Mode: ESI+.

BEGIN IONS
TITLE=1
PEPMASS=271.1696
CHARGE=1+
133.1012 100 C10H13+
271.1693 94 C18H23O2+ (precursor)
191.1066 16 C12H15O2+ (C6H8 lost)
109.1014 12 C8H13+
95.0858 12 C7H11+
121.1013 12
151.0755 11 C9H11O2+
107.0859 10 C8H11+
149.0598 10 C9H9O2+
211.1482 9 C16H19+ (C2H4O2 lost)
119.0856 9 C9H11+
123.0806 8
69.0699 8 C5H9+
113.0601 8 C6H9O2+
END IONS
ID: Composition C18H23O2+; not identified further. RT = 9.6 min

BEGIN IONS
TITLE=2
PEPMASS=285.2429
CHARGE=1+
285.2424 100 C17H33O3+ (precursor)
57.0701 50 C4H9+
95.0857 39 C7H11+
71.0855 36 C5H11+
81.0700 29 C6H9+
109.1014 27 C8H13+
249.1851 23
85.1013 22 C6H13+
69.0698 22 C5H9+
57.0337 21 C3H5O+
83.0856 17 C6H11+
133.1011 15 C10H13+
123.0805 15
121.1012 15
END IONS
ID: Composition C17H33O3+; not identified further. RT = 9.6 min

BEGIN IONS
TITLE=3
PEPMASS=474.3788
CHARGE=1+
474.3783 100 C26H52NO6+ (precursor)
236.1494 76 C10H22NO5+
456.3687 21 C26H50NO5+ (H2O lost)
109.1015 18 C8H13+
95.0858 18 C7H11+
123.0807 16
97.0650 14 C6H9O+
81.0700 13 C6H9+
69.0699 12 C5H9+
123.1170 11 C9H15+
107.0857 10 C8H11+
113.0597 10 C6H9O2+
83.0857 10 C6H11+
121.1012 10
END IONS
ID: lyso-DGTS or lyso-DGTA betaine lipid; LDGTS 16:0; C26H51NO6; [M+H]+. RT = 9.6 min

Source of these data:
Source given for the study: environmental samples
MS platform: Q Exactive
Material: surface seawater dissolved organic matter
Extract: solid phase extraction (PPL)
Setting: pier surface seawater
Method: positive mode, MS2 DDA, Q Exactive
Project: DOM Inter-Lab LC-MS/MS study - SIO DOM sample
